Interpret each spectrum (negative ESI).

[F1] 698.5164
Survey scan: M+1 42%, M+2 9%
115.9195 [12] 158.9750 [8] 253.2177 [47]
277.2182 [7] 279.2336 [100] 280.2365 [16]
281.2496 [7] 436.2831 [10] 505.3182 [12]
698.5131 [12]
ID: Ion C39H73NO7P-, likely [M-H]- of C39H74NO7P; structure open. Class: Glycerophospholipids. Estimated probability 0.95. Retention time: 13.5 min. Collision energy 24.
Assigned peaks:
  m/z 253.2177 C16H29O2-
  m/z 277.2182 C18H29O2-
  m/z 279.2336 C18H31O2-
  m/z 281.2496 C18H33O2-
  m/z 436.2831 C21H43NO6P-
  m/z 698.5131 C39H73NO7P- precursor

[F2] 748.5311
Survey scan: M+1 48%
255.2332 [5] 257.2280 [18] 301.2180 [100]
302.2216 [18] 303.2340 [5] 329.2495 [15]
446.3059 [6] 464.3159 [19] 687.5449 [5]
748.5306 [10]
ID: Ion C43H75NO7P-, likely [M-H]- of C43H76NO7P; structure open. Class: Glycerophospholipids. Estimated probability 0.97. Retention time: 13.7 min. Collision energy 24.
Assigned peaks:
  m/z 255.2332 C16H31O2-
  m/z 257.2280 C19H29-
  m/z 301.2180 C20H29O2-
  m/z 303.2340 C20H31O2-
  m/z 329.2495 C22H33O2-
  m/z 446.3059 C23H45NO5P-
  m/z 464.3159 C23H47NO6P-
  m/z 748.5306 C43H75NO7P- precursor

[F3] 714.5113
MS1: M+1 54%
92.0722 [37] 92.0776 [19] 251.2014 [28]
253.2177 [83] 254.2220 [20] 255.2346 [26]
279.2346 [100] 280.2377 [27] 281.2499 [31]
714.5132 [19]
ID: Lipid: PE 34:2 (C39H74NO8P, [M-H]-). Retention time: 13.6 min. Collision energy 24.
Assigned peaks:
  m/z 92.0722 C3H10NO2-
  m/z 251.2014 C16H27O2-
  m/z 253.2177 C16H29O2-
  m/z 281.2499 C18H33O2-
  m/z 714.5132 C39H73NO8P- precursor

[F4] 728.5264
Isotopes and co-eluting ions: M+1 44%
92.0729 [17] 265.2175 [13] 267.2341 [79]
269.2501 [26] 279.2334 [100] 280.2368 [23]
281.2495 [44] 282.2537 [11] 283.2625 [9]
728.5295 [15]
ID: Ion C40H75NO8P-, likely [M-H]- of C40H76NO8P; structure open. Estimated probability 0.97. Retention time: 13.6 min. Collision energy 24.
Assigned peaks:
  m/z 265.2175 C17H29O2-
  m/z 267.2341 C17H31O2-
  m/z 269.2501 C17H33O2-
  m/z 279.2334 C18H31O2-
  m/z 281.2495 C18H33O2-
  m/z 728.5295 C40H75NO8P- precursor

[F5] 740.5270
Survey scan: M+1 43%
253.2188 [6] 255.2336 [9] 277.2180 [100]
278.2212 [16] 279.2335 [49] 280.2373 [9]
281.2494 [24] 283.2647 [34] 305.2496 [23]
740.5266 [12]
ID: Lipid: PE 36:3 (C41H76NO8P, [M-H]-). Sum composition; the individual chains are not resolved. Retention time: 13.5 min. Collision energy 24.
Assigned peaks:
  m/z 253.2188 C16H29O2-
  m/z 255.2336 C16H31O2-
  m/z 277.2180 C18H29O2-
  m/z 279.2335 C18H31O2-
  m/z 281.2494 C18H33O2-
  m/z 283.2647 C18H35O2-
  m/z 305.2496 C20H33O2-
  m/z 740.5266 C41H75NO8P- precursor

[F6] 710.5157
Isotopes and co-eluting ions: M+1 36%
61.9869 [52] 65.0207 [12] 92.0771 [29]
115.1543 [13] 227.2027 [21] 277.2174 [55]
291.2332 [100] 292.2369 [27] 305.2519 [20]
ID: Composition C40H73NO7P-; not identified further. This ion alone may not settle the call. Estimated probability 0.94. Retention time: 13.7 min. Collision energy 24.
Assigned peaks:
  m/z 227.2027 C14H27O2-
  m/z 277.2174 C18H29O2-
  m/z 291.2332 C19H31O2-

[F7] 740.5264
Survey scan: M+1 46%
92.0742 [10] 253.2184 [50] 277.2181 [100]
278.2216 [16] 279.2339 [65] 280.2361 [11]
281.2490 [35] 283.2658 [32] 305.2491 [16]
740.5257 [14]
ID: Lipid: PE 36:3 (C41H76NO8P, [M-H]-). Sum composition; the individual chains are not resolved. Retention time: 13.6 min. Collision energy 24.
Assigned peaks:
  m/z 253.2184 C16H29O2-
  m/z 277.2181 C18H29O2-
  m/z 279.2339 C18H31O2-
  m/z 281.2490 C18H33O2-
  m/z 283.2658 C18H35O2-
  m/z 305.2491 C20H33O2-
  m/z 740.5257 C41H75NO8P- precursor

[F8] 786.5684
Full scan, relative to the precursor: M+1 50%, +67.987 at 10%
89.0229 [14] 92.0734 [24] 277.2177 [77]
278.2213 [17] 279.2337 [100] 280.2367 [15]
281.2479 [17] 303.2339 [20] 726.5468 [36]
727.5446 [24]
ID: Composition C43H81NO9P-; not identified further. Class: Glycerophospholipids. Estimated probability 0.99. Retention time: 13.5 min. Collision energy 24.
Assigned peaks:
  m/z 277.2177 C18H29O2-
  m/z 279.2337 C18H31O2-
  m/z 303.2339 C20H31O2-
  m/z 726.5468 C41H77NO7P- (C2H4O2 lost)

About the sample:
Organism: Homo sapiens
MS platform: Thermo Q Exactive Orbitrap
Study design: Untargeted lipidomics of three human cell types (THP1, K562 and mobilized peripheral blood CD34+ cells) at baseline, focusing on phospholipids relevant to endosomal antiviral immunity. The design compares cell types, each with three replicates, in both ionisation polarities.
Material: cultured cells
Genotype: IFITM3 overexpression
Strain: THP1
Sample metadata: group: THP1 Oe-IFITM3; chromatography: Reversed phase; ACQUITY UPLC HSS T3 (150 x 2.1mm,1.8um)
Project: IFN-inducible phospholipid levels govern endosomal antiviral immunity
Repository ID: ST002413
